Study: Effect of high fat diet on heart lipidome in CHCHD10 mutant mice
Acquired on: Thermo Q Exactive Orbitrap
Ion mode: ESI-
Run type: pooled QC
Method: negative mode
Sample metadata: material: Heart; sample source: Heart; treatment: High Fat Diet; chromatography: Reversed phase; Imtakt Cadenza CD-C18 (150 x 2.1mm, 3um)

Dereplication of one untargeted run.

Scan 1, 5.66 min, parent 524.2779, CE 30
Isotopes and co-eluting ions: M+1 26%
strong (>30%): 283.2428 [C21H31-] 327.2330 [C22H31O2-]
medium (5-30%): 59.0133 [C2H3O2-] 78.9589 [O3P-] 100.9783 140.0118 [C2H7NO4P-] 152.9955 [C3H6O5P-] 196.0381 [C5H11NO5P-] 214.0487 [C5H13NO6P-] 229.1957 [C17H25-] 371.8807 524.2795 [C27H43NO7P- precursor]
weak (<5%): 75.0148 327.7721
Annotation: Fragments are those of a lysophosphatidylethanolamine. Mass fits LPE 22:6, C27H44NO7P, as [M-H]-.

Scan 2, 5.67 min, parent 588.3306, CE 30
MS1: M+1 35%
strong (>30%): 303.2330 [C20H31O2-]
medium (5-30%): 242.0810 528.3090 [C27H47NO7P- (loss of C2H4O2)]
weak (<5%): 116.9735 168.0429 197.1292 224.0696 259.2426 [C19H31-] 309.6924 388.8260 441.9508 544.1724
Annotation: Fragments are those of a lysophosphatidylcholine. Mass fits LPC 20:4, C28H50NO7P, as [M+HCOO]-. The chain is known only by its carbons and double bonds.

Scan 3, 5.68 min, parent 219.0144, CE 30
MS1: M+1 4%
strong (>30%): 57.0342 [C3H5O-] 71.0136 [C3H3O2-] 85.0294 [C4H5O2-] 99.0089 [C4H3O3-] 111.0084 [C5H3O3-] 129.0195 [C5H5O4- (loss of C2H2O4)]
medium (5-30%): 73.0292 [C3H5O2-] 83.0138 [C4H3O2-] 85.1072 87.0697 115.9197 173.0090 [C6H5O6- (loss of CH2O2)]
Annotation: Ion formula C7H7O8-; adduct and structure open. Confidence 0.99.

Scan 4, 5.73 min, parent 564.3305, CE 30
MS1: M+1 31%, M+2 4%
strong (>30%): 279.2329 [C18H31O2-]
medium (5-30%): 224.0693 [C7H15NO5P-] 504.3098 [C25H47NO7P- (loss of C2H4O2)]
weak (<5%): 56.0371 78.9590 152.9958 168.0432 242.0796 280.2357
Annotation: lysophosphatidylcholine; LPC 18:2; C26H50NO7P; [M+HCOO]-. Double-bond position and branching are not determined.

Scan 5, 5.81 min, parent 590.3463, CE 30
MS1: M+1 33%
strong (>30%): 305.2487 [C20H33O2-]
medium (5-30%): 530.3238 [C27H49NO7P- (loss of C2H4O2)]
weak (<5%): 78.9591 87.0194 186.2044 224.0697 242.0790 303.0424 305.2849 384.0538
Annotation: Fragments are those of a lysophosphatidylcholine. Mass fits LPC 20:3, C28H52NO7P, as [M+HCOO]-. The chain is known only by its carbons and double bonds.

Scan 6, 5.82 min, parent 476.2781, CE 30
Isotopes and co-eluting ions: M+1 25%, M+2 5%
strong (>30%): 279.2329 [C18H31O2-]
medium (5-30%): 196.0380 [C5H11NO5P-] 476.2776 [C23H43NO7P- precursor]
weak (<5%): 78.9590 140.0118 214.0487 280.2364
Annotation: LPE 18:2, C23H44NO7P, [M-H]-; lysophosphatidylethanolamine by its class-specific fragments.

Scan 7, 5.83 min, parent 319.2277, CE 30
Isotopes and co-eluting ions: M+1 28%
strong (>30%): 179.1077 [C11H15O2-] 319.2264 [C20H31O3- precursor]
medium (5-30%): 59.0134 [C2H3O2-] 142.8834 146.1348 257.2274 [C19H29- (loss of CH2O3)] 301.2182 [C20H29O2- (loss of H2O)]
Annotation: Likely formula C20H32O3 ([M-H]-, ion C20H31O3-). Confidence 0.92.

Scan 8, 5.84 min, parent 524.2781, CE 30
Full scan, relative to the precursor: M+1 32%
strong (>30%): 283.2439 [C21H31-] 327.2330 [C22H31O2-]
medium (5-30%): 59.0135 [C2H3O2-] 61.9880 78.9590 [O3P-] 111.9366 140.0114 [C2H7NO4P-] 155.9409 196.0385 [C5H11NO5P-] 248.0457 402.7073 524.2779 [C27H43NO7P- precursor]
Annotation: Level 3: LPE 22:6 | C27H44NO7P | [M-H]-.

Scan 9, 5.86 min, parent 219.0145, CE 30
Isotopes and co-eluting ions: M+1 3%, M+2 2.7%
strong (>30%): 57.0341 [C3H5O-] 71.0137 [C3H3O2-] 99.0087 [C4H3O3-] 111.0088 [C5H3O3-] 129.0193 [C5H5O4- (loss of C2H2O4)]
medium (5-30%): 67.0188 [C4H3O-] 72.9928 [C2HO3-] 73.0293 [C3H5O2-] 83.0138 [C4H3O2-] 85.0294 [C4H5O2-] 173.0096 [C6H5O6- (loss of CH2O2)] 184.9790
Annotation: Ion formula C7H7O8-; adduct and structure open. Confidence 0.99.

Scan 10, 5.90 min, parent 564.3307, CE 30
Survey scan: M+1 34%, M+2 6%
strong (>30%): 279.2330 [C18H31O2-]
medium (5-30%): 224.0703 504.3100 [C25H47NO7P- (loss of C2H4O2)]
weak (<5%): 78.9590 242.0797 280.2365 504.2399
Annotation: Lipid: LPC 18:2 (C26H50NO7P, [M+HCOO]-).

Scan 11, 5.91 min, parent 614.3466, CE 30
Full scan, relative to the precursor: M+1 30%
strong (>30%): 329.2485 [C22H33O2-] 554.3255 [C29H49NO7P- (loss of C2H4O2)]
medium (5-30%): 145.9702 224.0675 285.2578 [C21H33-] 459.2423
weak (<5%): 53.0092 59.0136 [C2H3O2-] 99.8611
Annotation: LPC 22:5, C30H52NO7P, [M+HCOO]-; lysophosphatidylcholine by its class-specific fragments. The chain is known only by its carbons and double bonds.

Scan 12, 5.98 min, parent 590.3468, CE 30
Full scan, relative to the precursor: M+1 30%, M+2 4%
strong (>30%): 305.2487 [C20H33O2-] 530.3250 [C27H49NO7P- (loss of C2H4O2)]
medium (5-30%): 96.9697 [H2O4P-]
weak (<5%): 126.9062 194.1385
Annotation: Fragments are those of a lysophosphatidylcholine. Mass fits LPC 20:3, C28H52NO7P, as [M+HCOO]-. The chain is known only by its carbons and double bonds.
